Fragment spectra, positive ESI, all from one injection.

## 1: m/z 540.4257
62.061	2
81.071	7 "C6H9+"
102.092	12 "C5H12NO+"
123.117	39
124.120	2
283.263	28 "C18H35O2+"
284.267	4
300.290	3
340.321	100 "C21H42NO2+"
341.324	15
366.336	4 "C23H44NO2+"
540.426	4 "precursor"
Annotation: Ion formula C31H58NO6+; adduct and structure open. Estimated probability 0.96. RT = 384 s

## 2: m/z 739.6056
80.949	12
87.045	4
89.060	12
90.977	5
98.108	4
104.108	2
107.967	5
133.086	7
164.920	4
236.149	6
361.281	13
362.283	2
381.297	100 "C21H42NaO4+"
382.301	12
399.295	43
400.297	9
500.398	4
Annotation: Ion formula C42H84NaO8+; adduct and structure open. Likely class: Glycerolipids. Estimated probability 0.92. RT = 385 s

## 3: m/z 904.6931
69.071	3
71.086	21 "C5H11+"
73.065	10 "C4H9O+"
80.949	6
82.945	2
83.086	5 "C6H11+"
85.102	19 "C6H13+"
87.045	17 "C4H7O2+"
89.060	100 "C4H9O2+"
90.063	3
90.977	3
97.102	6 "C7H13+"
99.117	4
107.071	8 "C4H11O3+"
111.117	3
113.133	3
117.091	9 "C6H13O2+"
130.086	4
131.070	4
133.086	50 "C6H13O3+"
134.089	2
177.112	10 "C8H17O4+"
Annotation: Ion C46H98NO15+, likely [M+NH4]+ of C46H94O15; structure open. Estimated probability 0.94. RT = 397 s.
Ranked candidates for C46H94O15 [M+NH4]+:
CCCCCCCCCCCCCCCCCCOCCOCCOCCOCCOCCOCCOCCOCCOCCOCCOCCOCCOCCOCCO (49%)
other (51%)

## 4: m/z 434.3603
57.071	10 "C4H9+"
71.086	21 "C5H11+"
80.948	18
81.071	8 "C6H9+"
85.102	20 "C6H13+"
89.060	9
90.977	16
95.086	7 "C7H11+"
98.105	7
102.092	8 "C5H12NO+"
107.967	8
123.117	20
149.024	18
169.134	8
202.107	23
246.133	10
283.263	13 "C18H35O2+"
340.320	16
388.318	100 "C23H43NNaO2+ loss of C2H6O"
388.358	29 "C24H47NNaO+ loss of CH2O2"
389.318	21
389.360	5
Annotation: Ion formula C25H49NNaO3+; adduct and structure open. This ion alone may not settle the call. Estimated probability 0.91. RT = 399 s

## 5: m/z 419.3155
57.071	27 "C4H9+"
71.086	73 "C5H11+"
72.090	2
85.102	53 "C6H13+"
86.105	3
89.060	3
90.977	7
149.023	100 "C8H5O3+"
150.027	7
167.034	4 "C8H7O4+"
171.138	4 "C10H19O2+"
236.149	4
Annotation: Level 4: C26H43O4+. RT = 405 s

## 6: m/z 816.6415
57.071	14 "C4H9+"
68.057	4
69.071	4 "C5H9+"
71.086	21 "C5H11+"
73.066	9 "C4H9O+"
80.948	6
83.086	5 "C6H11+"
85.102	20 "C6H13+"
87.045	13 "C4H7O2+"
89.060	100 "C4H9O2+"
90.977	5
97.102	8 "C7H13+"
107.071	7 "C4H11O3+"
117.091	8 "C6H13O2+"
131.070	4 "C6H11O3+"
133.086	52 "C6H13O3+"
177.112	9 "C8H17O4+"
184.073	7
360.323	50
361.327	15
406.329	37
407.332	9
Annotation: Ion C42H90NO13+, likely [M+NH4]+ of C42H86O13; structure open. Estimated probability 0.93. RT = 406 s.
Ranked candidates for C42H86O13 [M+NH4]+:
CCCCCCCCCCCCCCCCCCOCCOCCOCCOCCOCCOCCOCCOCCOCCOCCOCCOCCO (49%)
other (51%)

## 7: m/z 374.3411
71.086	2
91.055	100 "C7H7+"
92.058	6
95.086	2
374.342	42 "precursor"
Annotation: Ion formula C25H44NO+; adduct and structure open. Estimated probability 1.00. RT = 409 s

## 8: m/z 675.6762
57.071	44 "C4H9+"
69.071	42 "C5H9+"
71.086	35 "C5H11+"
81.071	45 "C6H9+"
83.086	86 "C6H11+"
85.102	31 "C6H13+"
95.086	68 "C7H11+"
97.102	100 "C7H13+"
100.076	29 "C5H10NO+"
109.102	55 "C8H13+"
111.081	30 "C7H11O+"
111.117	68 "C8H15+"
114.092	44 "C6H12NO+"
121.101	45 "C9H13+"
123.117	37
125.133	30 "C9H17+"
135.117	59 "C10H15+"
149.133	44 "C11H17+"
163.148	29 "C12H19+"
303.305	71 "C22H39+"
321.315	61 "C22H41O+"
338.342	84 "C22H44NO+"
Annotation: Ion formula C44H87N2O2+; adduct and structure open. Estimated probability 0.99. RT = 416 s

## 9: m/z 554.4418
62.061	2
81.071	7 "C6H9+"
84.081	2
89.060	3
102.092	15 "C5H12NO+"
115.039	6 "C5H7O3+"
123.117	35
124.120	3
133.050	2
283.263	30 "C18H35O2+"
284.266	4
340.321	100 "C21H42NO2+"
341.324	16
366.336	5 "C23H44NO2+"
554.444	3 "precursor"
Annotation: Ion formula C32H60NO6+; adduct and structure open. Likely class: Fatty Acyls. Estimated probability 0.96. RT = 417 s

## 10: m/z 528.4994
57.071	7 "C4H9+"
68.059	7
69.071	4
71.086	8 "C5H11+"
80.949	11
81.071	4 "C6H9+"
85.102	7 "C6H13+"
89.060	13
90.977	16
95.086	8 "C7H11+"
97.102	4 "C7H13+"
105.070	4 "C8H9+"
107.967	9
109.101	5 "C8H13+"
123.117	6
133.086	7
266.285	6 "C18H36N+"
283.263	100 "C18H35O2+"
284.266	16
284.295	8 "C18H38NO+"
311.294	4
510.488	5 "C32H64NO3+ loss of H2O"
Annotation: Ion C32H66NO4+; neutral C32H65NO4, RDBE 1; structure open. RT = 438 s

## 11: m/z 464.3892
57.071	4
69.071	2
71.086	5 "C5H11+"
80.948	2
81.071	4
83.086	4
85.102	4
90.977	2
91.055	100 "C7H7+"
92.058	5
95.086	4 "C7H11+"
97.102	4
106.066	16 "C7H8N+"
109.101	4 "C8H13+"
111.117	2
120.081	25 "C8H10N+"
123.117	4
181.101	41 "C14H13+"
182.105	5
278.284	2
296.295	3
464.389	44 "precursor"
Annotation: Ion C32H50NO+, likely [M+H]+ of C32H49NO; structure open. Estimated probability 0.93. RT = 463 s.
Ranked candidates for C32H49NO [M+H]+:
N,N-dibenzyloctadecanamide, CCCCCCCCCCCCCCCCCC(=O)N(Cc1ccccc1)Cc1ccccc1 (47%)
N,N-dibenzyl-1-[(2R,3R)-3-pentadecyloxiran-2-yl]methanamine, CCCCCCCCCCCCCCCC1OC1CN(Cc1ccccc1)Cc1ccccc1 (3%)
other (50%)

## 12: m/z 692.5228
60.082	3
70.066	4
86.097	5 "C5H12N+"
116.071	12 "C5H10NO2+"
184.073	100 "C5H15NO4P+"
185.077	3
350.269	2
352.284	26 "C21H38NO3+"
353.288	5
411.358	4
Annotation: Fragments are those of a phosphatidylcholine. Mass fits PC 29:0, C37H74NO8P, as [M+H]+. RT = 463 s

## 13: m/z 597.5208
70.066	21 "C4H8N+"
81.071	5 "C6H9+"
89.060	4
95.086	4 "C7H11+"
102.092	4
109.102	3
115.087	100 "C5H11N2O+"
116.071	8 "C5H10NO2+"
116.090	3
121.101	3
123.117	10
133.098	4
141.066	3
305.259	3
323.269	6 "C19H35N2O2+"
324.251	3
333.290	3
339.326	5 "C22H43O2+"
351.300	6 "C21H39N2O2+"
352.282	3
396.383	15 "C25H50NO2+"
397.387	5
Annotation: Ion C35H69N2O5+, likely [M+H]+ of C35H68N2O5; structure open. Likely class: Carboxylic acids and derivatives. Estimated probability 0.97. RT = 463 s.
Ranked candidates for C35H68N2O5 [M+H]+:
CCCCCCCCCCCCCCCC(=O)OC(CCCCCC)CCCCCCC(=O)NC(CCCN)C(=O)O (14%)
CCCCCCCCCCCCCC(=O)OC(CCCCCCCCCCCCC)CC(=O)NC(CCCN)C(=O)O (in silico) (7%)
5-amino-2-(9-decanoyloxyicosanoylamino)pentanoic acid, CCCCCCCCCCCC(CCCCCCCC(=O)NC(CCCN)C(=O)O)OC(=O)CCCCCCCCC (5%)
other (74%)

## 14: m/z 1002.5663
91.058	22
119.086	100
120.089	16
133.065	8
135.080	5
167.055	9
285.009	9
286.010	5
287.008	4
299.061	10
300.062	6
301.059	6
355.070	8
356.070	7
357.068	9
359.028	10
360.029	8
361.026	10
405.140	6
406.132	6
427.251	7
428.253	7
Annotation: No confident match or formula. RT = 467 s

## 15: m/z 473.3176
57.071	16 "C4H9+"
80.948	2
95.086	2 "C7H11+"
133.101	3 "C10H13+"
147.117	22 "C11H15+"
161.133	3 "C12H17+"
173.036	23 "C7H10O3P+"
189.164	5 "C14H21+"
211.088	4
229.099	45 "C11H18O3P+"
230.103	3
236.149	8
267.151	18
268.154	2
285.161	5 "C15H26O3P+"
305.129	2
385.229	3
417.255	11 "C25H38O3P+ loss of C4H8"
418.257	2
441.292	8
456.370	2
473.318	100 "precursor"
Annotation: Ion C29H46O3P+, likely [M+H]+ of C29H45O3P; structure open. Likely class: Benzene and substituted derivatives. Estimated probability 0.96. RT = 472 s.
Ranked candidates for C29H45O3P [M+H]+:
bis(2,4-ditert-butylphenyl) methyl phosphite, COP(Oc1ccc(C(C)(C)C)cc1C(C)(C)C)Oc1ccc(C(C)(C)C)cc1C(C)(C)C (30%)
bis(2-butan-2-yl-4-butylphenyl) methyl phosphite, CCCCc1ccc(OP(OC)Oc2ccc(CCCC)cc2C(C)CC)c(C(C)CC)c1 (8%)
CC(C)(C)c1ccc(OP(C)(=O)Oc2ccc(C(C)(C)C)cc2C(C)(C)C)c(C(C)(C)C)c1 (7%)
bis[4-tert-butyl-2-(2-methylpropyl)phenyl] methyl phosphite, COP(Oc1ccc(C(C)(C)C)cc1CC(C)C)Oc1ccc(C(C)(C)C)cc1CC(C)C (5%)
other (50%)

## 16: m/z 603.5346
55.055	17 "C4H7+"
57.071	18 "C4H9+"
67.055	35 "C5H7+"
69.071	61 "C5H9+"
71.086	14 "C5H11+"
81.071	78 "C6H9+"
83.086	65 "C6H11+"
85.102	13 "C6H13+"
93.070	21 "C7H9+"
95.086	100 "C7H11+"
97.102	58 "C7H13+"
107.086	23 "C8H11+"
109.102	59 "C8H13+"
111.117	29 "C8H15+"
121.101	56 "C9H13+"
123.117	24
135.117	48 "C10H15+"
137.133	11 "C10H17+"
149.133	22 "C11H17+"
265.252	11 "C18H33O+"
346.254	10
374.286	11
Annotation: Ion formula C39H71O4+; adduct and structure open. Estimated probability 1.00. RT = 477 s

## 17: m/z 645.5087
67.055	10 "C5H7+"
69.071	7 "C5H9+"
81.071	20 "C6H9+"
83.086	6 "C6H11+"
93.070	7 "C7H9+"
95.086	19 "C7H11+"
97.102	5 "C7H13+"
99.081	6 "C6H11O+"
107.086	6 "C8H11+"
109.065	5 "C7H9O+"
109.102	10 "C8H13+"
121.101	7 "C9H13+"
123.117	7
133.101	5 "C10H13+"
165.127	19 "C11H17O+"
235.169	12 "C15H23O2+"
291.232	100 "C19H31O2+"
292.235	14
309.242	4 "C19H33O3+"
337.273	15 "C21H37O3+"
347.258	6 "C22H35O3+"
365.268	5 "C22H37O4+"
Annotation: Ion C40H69O6+, likely [M+H]+ of C40H68O6; structure open. Estimated probability 0.97. RT = 481 s

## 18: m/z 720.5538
59.061	2
60.082	4
70.066	5 "C4H8N+"
86.097	5 "C5H12N+"
116.071	15 "C5H10NO2+"
125.000	2
184.073	100 "C5H15NO4P+"
185.077	7
378.300	6 "C23H40NO3+"
380.316	31 "C23H42NO3+"
381.319	6
439.389	5
Annotation: phosphatidylcholine; PC 31:0; C39H78NO8P; [M+H]+. RT = 483 s

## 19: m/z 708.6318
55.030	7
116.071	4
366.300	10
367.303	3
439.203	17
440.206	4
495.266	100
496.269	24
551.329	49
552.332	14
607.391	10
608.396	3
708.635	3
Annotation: Not annotated. RT = 485 s

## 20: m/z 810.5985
58.066	7 "C3H8N+"
70.066	3
71.074	6
86.061	9 "C4H8NO+"
86.097	9 "C5H12N+"
96.069	5
111.092	57
112.101	9
125.000	2
129.103	3
146.982	18
147.113	13
184.073	100 "C5H15NO4P+"
185.077	3
626.518	2
Annotation: [M+H]+ of PC 38:4, C46H84NO8P. Estimated probability 1.00. RT = 491 s

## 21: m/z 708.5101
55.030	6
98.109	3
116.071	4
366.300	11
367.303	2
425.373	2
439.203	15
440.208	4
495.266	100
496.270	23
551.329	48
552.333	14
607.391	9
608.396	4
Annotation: No annotation. RT = 493 s

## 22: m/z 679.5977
70.066	20 "C4H8N+"
81.071	2
83.086	3
86.061	11 "C4H8NO+"
95.086	2
97.102	2
115.087	100 "C5H11N2O+"
116.071	9 "C5H10NO2+"
116.090	3
132.066	11 "C5H10NO3+"
133.097	3
141.066	2
159.076	2
265.252	3
350.269	2
361.321	5 "C23H41N2O+"
379.331	9 "C23H43N2O2+"
380.315	7
397.342	5 "C23H45N2O3+"
439.205	3
495.266	18
551.328	8
Annotation: Ion C41H79N2O5+, likely [M+H]+ of C41H78N2O5; structure open. Estimated probability 0.99. RT = 497 s.
Ranked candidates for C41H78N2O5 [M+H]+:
CCCCCCCCC=CCCCCCCCC(=O)OC(CCCCCCCCC)CCCCCCCC(=O)NC(CCCN)C(=O)O (8%)
CCCCCCCCC=CCCCCCCCC(=O)OC(CCCCCCCCCCCCCCC)CC(=O)NC(CCCN)C(=O)O (in silico) (8%)
CCCCCCCCC=CCCCCCCCC(=O)OC(CCCCCC)CCCCCCCCCCC(=O)NC(CCCN)C(=O)O (in silico) (4%)
CCCCCCCCCCC=CCCCC(CCCCCCCC(=O)NC(CCCN)C(=O)O)OC(=O)CCCCCCCCCCC (3%)
other (77%)

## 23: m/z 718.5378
57.071	29 "C4H9+"
67.055	17 "C5H7+"
69.071	25 "C5H9+"
71.086	30 "C5H11+"
81.071	45 "C6H9+"
83.086	43 "C6H11+"
85.102	27 "C6H13+"
95.086	66 "C7H11+"
97.102	39 "C7H13+"
109.101	40 "C8H13+"
111.117	18 "C8H15+"
121.101	25 "C9H13+"
123.117	25
135.117	23 "C10H15+"
137.132	13 "C10H17+"
184.074	100 "C5H15NO4P+"
239.237	17 "C16H31O+"
265.253	18 "C18H33O+"
378.301	12 "C23H40NO3+"
380.316	16 "C23H42NO3+"
577.519	74 "C37H69O4+"
578.523	26
Annotation: Ion formula C39H77NO8P+; adduct and structure open. Estimated probability 1.00. RT = 498 s

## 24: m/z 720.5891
59.061	2
60.082	2
70.066	2
86.097	4 "C5H12N+"
116.071	9 "C5H10NO2+"
184.073	100 "C5H15NO4P+"
185.077	6
380.316	22 "C23H42NO3+"
439.389	4
Annotation: ether phosphatidylcholine; PC O-32:0; C40H82NO7P; [M+H]+. RT = 505 s

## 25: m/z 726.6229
81.070	13 "C6H9+"
93.070	14 "C7H9+"
95.086	18 "C7H11+"
104.107	10
107.086	12 "C8H11+"
109.102	13 "C8H13+"
121.101	15 "C9H13+"
123.117	8
135.117	9 "C10H15+"
144.102	17 "C7H14NO2+"
151.075	12 "C9H11O2+"
153.091	14 "C9H13O2+"
236.149	79 "C10H22NO5+"
266.284	8 "C18H36N+"
456.369	27 "C26H50NO5+"
457.372	10
470.385	40 "C27H52NO5+"
474.379	47 "C26H52NO6+"
475.382	9
488.395	100 "C27H54NO6+"
489.398	23
726.625	68 "precursor"
Annotation: DGTS or DGTA betaine lipid; DGTS 33:0; C43H83NO7; [M+H]+. RT = 505 s

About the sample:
Sample origin: Mus musculus
Instrument: Q Exactive Plus
Study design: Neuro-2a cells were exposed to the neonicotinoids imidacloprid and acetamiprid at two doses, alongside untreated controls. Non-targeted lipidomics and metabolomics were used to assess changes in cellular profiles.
Strain: Neuro-2a
Treatment: imidacloprid
Material: cells
Data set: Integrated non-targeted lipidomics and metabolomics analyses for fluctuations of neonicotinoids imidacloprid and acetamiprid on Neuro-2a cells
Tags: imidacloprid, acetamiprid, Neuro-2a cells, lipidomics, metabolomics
